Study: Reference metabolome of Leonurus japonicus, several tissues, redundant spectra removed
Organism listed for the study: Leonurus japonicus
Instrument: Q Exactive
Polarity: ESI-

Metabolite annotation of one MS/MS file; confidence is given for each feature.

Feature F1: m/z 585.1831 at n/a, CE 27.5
strong (>30%): 88.988 [C2HO4-]
medium (5-30%): 59.014 [C2H3O2-] 60.993 [CHO3-]
weak (<5%): 71.014
Annotation: C26H33O15-; most likely C26H34O15 as [M-H]-. No structure assigned. Estimated probability 0.77.

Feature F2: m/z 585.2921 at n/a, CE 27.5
strong (>30%): 319.228 [C20H31O3-] 541.302 [C28H45O10- (CO2 lost)]
medium (5-30%): 59.014 [C2H3O2-] 71.014 [C3H3O2-] 116.929 283.111 337.239 [C20H33O4-] 481.280 499.291 [C26H43O9- (C3H2O3 lost)] 542.307
weak (<5%): 85.030 [C4H5O2-] 320.232 353.393 403.380
Annotation: C29H45O12-; most likely C29H46O12 as [M-H]-. No structure assigned. Estimated probability 0.98.

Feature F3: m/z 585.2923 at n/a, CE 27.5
strong (>30%): 59.014 [C2H3O2-] 541.302 [C28H45O10- (CO2 lost)]
medium (5-30%): 71.014 [C3H3O2-] 73.029 [C3H5O2-] 96.960 101.025 [C4H5O3-] 116.929 319.228 [C20H31O3-] 499.292 [C26H43O9- (C3H2O3 lost)] 542.305
weak (<5%): 83.014 85.030 89.025 [C3H5O3-] 113.025 [C5H5O3-]
Annotation: C29H45O12-; most likely C29H46O12 as [M-H]-. No structure assigned. Estimated probability 0.95.

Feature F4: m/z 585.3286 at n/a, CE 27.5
strong (>30%): 211.134 [C12H19O3-]
medium (5-30%): 183.139 [C11H19O2-] 405.265 [C24H37O5- (C6H12O6 lost)]
weak (<5%): 59.014 [C2H3O2-] 113.025
Annotation: Best ion formula, uncertain: C30H49O11-. Estimated probability 0.59.

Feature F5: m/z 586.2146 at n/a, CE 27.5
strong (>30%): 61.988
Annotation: Formula only (level 4): ion C26H36NO14-; adduct uncertain.

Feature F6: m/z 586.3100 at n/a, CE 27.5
strong (>30%): 102.056 [C4H8NO2-] 128.036 [C5H6NO3-] 146.046 [C5H8NO4-] 413.241 542.283 [C24H40N5O9- (C2H4O lost)] 586.310 [C26H44N5O10- precursor]
medium (5-30%): 87.056 [C3H7N2O-] 115.051 [C4H7N2O2-] 126.067 [C5H8N3O-] 130.087 [C6H12NO2-] 144.078 [C5H10N3O2-] 168.078 [C7H10N3O2-] 186.089 [C7H12N3O3-] 457.266 [C21H37N4O7- (C5H7NO3 lost)]
Annotation: C26H44N5O10-; most likely C26H45N5O10 as [M-H]-. No structure assigned. Estimated probability 0.98.

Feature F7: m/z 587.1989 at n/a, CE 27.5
strong (>30%): 59.014 [C2H3O2-] 115.004 [C4H3O4-] 133.014 [C4H5O5-]
medium (5-30%): 71.014 [C3H3O2-] 85.030 [C4H5O2-]
weak (<5%): 72.993 73.030 [C3H5O2-] 75.009 [C2H3O3-] 89.024 101.025 113.025 223.134 285.171 [C15H25O5-]
Annotation: Best ion formula, uncertain: C26H35O15-. Estimated probability 0.60.

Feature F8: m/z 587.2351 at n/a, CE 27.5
strong (>30%): 59.014 [C2H3O2-] 71.014 [C3H3O2-] 73.029 [C3H5O2-] 89.025 [C3H5O3-] 99.009 [C4H3O3-] 149.046 [C5H9O5-] 191.057 [C7H11O6-]
medium (5-30%): 85.029 [C4H5O2-] 101.025 [C4H5O3-] 113.024 [C5H5O3-] 128.036 131.035 [C5H7O4-] 203.056 [C8H11O6-] 233.066
Annotation: The ion is C27H39O14-. Estimated probability 0.98.

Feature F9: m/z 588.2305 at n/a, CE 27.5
strong (>30%): 59.014 [C2H3O2-] 82.030 [C4H4NO-] 119.050 [C8H7O-] 264.088 [C13H14NO5-] 323.135 [C13H23O9-]
medium (5-30%): 61.988 71.014 [C3H3O2-] 72.046 [C3H6NO-] 89.025 [C3H5O3-] 98.025 [C4H4NO2-] 100.041 [C4H6NO2-] 101.024 [C4H5O3-] 119.035 [C4H7O4-] 220.097 [C12H14NO3-]
Annotation: Best ion formula, uncertain: C26H38NO14-. Estimated probability 0.64.

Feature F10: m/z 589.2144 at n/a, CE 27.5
strong (>30%): 59.014 [C2H3O2-] 115.004 [C4H3O4-] 133.014 [C4H5O5-]
medium (5-30%): 71.014 [C3H3O2-] 73.030 [C3H5O2-] 101.025 [C4H5O3-]
weak (<5%): 72.993 [C2HO3-] 85.030 89.025 113.025 [C5H5O3-] 116.929 135.030 161.045 429.214 [C21H33O9- (C5H4O6 lost)]
Annotation: Ion C26H37O15-; neutral C26H38O15, RDBE 8; structure open.

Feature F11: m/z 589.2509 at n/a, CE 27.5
strong (>30%): 59.014 [C2H3O2-] 71.014 [C3H3O2-] 89.025 [C3H5O3-] 99.009 [C4H3O3-] 149.046 [C5H9O5-] 191.056 [C7H11O6-] 545.262 [C26H41O12- (CO2 lost)]
medium (5-30%): 73.030 [C3H5O2-] 85.030 [C4H5O2-] 101.025 [C4H5O3-] 113.025 [C5H5O3-] 133.015 [C4H5O5-] 161.024 [C9H5O3-] 203.056 [C8H11O6-]
Annotation: C27H41O14-; most likely C27H42O14 as [M-H]-. No structure assigned. Estimated probability 0.96.

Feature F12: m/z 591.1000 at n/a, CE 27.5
strong (>30%): 133.014 [C4H5O5-]
medium (5-30%): 59.014 [C2H3O2-] 71.014 [C3H3O2-] 85.030 [C4H5O2-] 89.025 [C3H5O3-] 115.004 [C4H3O4-] 135.045 [C8H7O2-] 179.035 [C9H7O4-]
weak (<5%): 96.960 101.025 [C4H5O3-] 129.020 295.047 549.255
Annotation: Best formula C26H24O16 as [M-H]-; not identified further.

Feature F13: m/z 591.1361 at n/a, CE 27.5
strong (>30%): 85.030 [C4H5O2-] 191.020 [C6H7O7-]
medium (5-30%): 57.035 [C3H5O-] 59.014 [C2H3O2-] 111.009 [C5H3O3-] 129.020 [C5H5O4-] 134.038 147.030 [C5H7O5-] 149.025 [C8H5O3-] 173.009 [C6H5O6-] 209.030 [C6H9O8-] 223.061 [C11H11O5-]
weak (<5%): 71.014 193.051 [C10H9O4-]
Annotation: C27H27O15-; most likely C27H28O15 as [M-H]-. No structure assigned. Likely class: Organooxygen compounds. Estimated probability 0.99.

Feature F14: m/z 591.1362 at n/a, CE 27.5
strong (>30%): 85.030 [C4H5O2-]
medium (5-30%): 57.035 [C3H5O-] 59.014 [C2H3O2-] 71.014 [C3H3O2-] 89.025 [C3H5O3-] 111.009 [C5H3O3-] 129.020 [C5H5O4-] 134.038 [C8H6O2-•] 147.030 [C5H7O5-] 191.020 [C6H7O7-] 193.051 [C10H9O4-] 223.061 [C11H11O5-] 249.113 [C14H17O4-] 429.177
Annotation: C27H27O15-; most likely C27H28O15 as [M-H]-. No structure assigned. Likely class: Organooxygen compounds. Estimated probability 0.98.

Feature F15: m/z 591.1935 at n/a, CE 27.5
strong (>30%): 113.025 [C5H5O3-] 135.045 [C8H7O2-] 461.167 [C20H29O12- (C5H6O4 lost)]
medium (5-30%): 59.014 [C2H3O2-] 71.014 [C3H3O2-] 82.954 85.030 [C4H5O2-] 89.025 [C3H5O3-] 95.014 [C5H3O2-] 123.045 [C7H7O2-] 462.171
weak (<5%): 101.025 [C4H5O3-] 161.046 [C6H9O5-] 167.035
Annotation: C25H35O16-; most likely C25H36O16 as [M-H]-. No structure assigned. Estimated probability 0.76.

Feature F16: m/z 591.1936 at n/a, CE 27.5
strong (>30%): 183.139 [C11H19O2-] 227.129 [C12H19O4-]
medium (5-30%): 59.014 [C2H3O2-] 71.014 [C3H3O2-] 115.004 [C4H3O4-] 161.025 [C9H5O3-] 165.129 [C11H17O-] 431.193 [C20H31O10- (C5H4O6 lost)]
weak (<5%): 101.025 133.030 [C8H5O2-] 135.046 179.035 [C9H7O4-] 251.130 [C14H19O4-] 281.066
Annotation: Best ion formula, uncertain: C25H35O16-. Estimated probability 0.60.

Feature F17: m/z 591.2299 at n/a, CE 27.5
strong (>30%): 59.014 [C2H3O2-] 71.014 [C3H3O2-] 85.030 [C4H5O2-] 89.025 [C3H5O3-] 205.123 [C13H17O2-] 249.113 [C14H17O4-] 429.177 [C20H29O10- (C6H10O5 lost)]
medium (5-30%): 101.024 [C4H5O3-] 113.025 [C5H5O3-] 129.019 [C5H5O4-] 134.037 [C8H6O2-•] 147.030 [C5H7O5-] 161.134 [C12H17-] 187.113 [C13H15O-]
Annotation: The ion is C26H39O15-. Estimated probability 0.99.

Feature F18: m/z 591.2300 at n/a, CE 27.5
strong (>30%): 59.014 [C2H3O2-] 71.014 [C3H3O2-] 89.025 [C3H5O3-] 187.113 [C13H15O-] 205.123 [C13H17O2-] 249.113 [C14H17O4-] 429.177 [C20H29O10- (C6H10O5 lost)]
medium (5-30%): 85.029 [C4H5O2-] 101.024 [C4H5O3-] 113.024 [C5H5O3-] 119.035 [C4H7O4-] 161.134 [C12H17-] 179.056 [C6H11O6-] 411.167 [C20H27O9- (C6H12O6 lost)]
Annotation: The ion is C26H39O15-. Estimated probability 0.99.

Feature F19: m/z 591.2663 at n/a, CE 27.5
strong (>30%): 59.014 [C2H3O2-] 71.014 [C3H3O2-] 85.030 [C4H5O2-] 101.025 [C4H5O3-] 113.025 [C5H5O3-] 549.255 [C25H41O13- (C2H2O lost)] 591.266 [C27H43O14- precursor]
medium (5-30%): 73.030 [C3H5O2-] 83.014 [C4H3O2-] 89.025 [C3H5O3-] 121.030 [C7H5O2-] 161.046 [C6H9O5-] 209.046 [C10H9O5-] 387.203 [C19H31O8-]
Annotation: The ion is C27H43O14-. Estimated probability 1.00.

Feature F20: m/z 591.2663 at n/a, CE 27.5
strong (>30%): 59.014 [C2H3O2-] 71.014 [C3H3O2-] 89.024 [C3H5O3-] 113.025 [C5H5O3-]
medium (5-30%): 73.029 [C3H5O2-] 85.030 [C4H5O2-] 95.014 [C5H3O2-] 101.024 [C4H5O3-] 119.035 [C4H7O4-] 161.046 [C6H9O5-] 179.056 [C6H11O6-] 369.192 [C19H29O7-] 531.245 [C25H39O12- (C2H4O2 lost)] 549.256 [C25H41O13- (C2H2O lost)]
Annotation: The ion is C27H43O14-. Estimated probability 1.00.
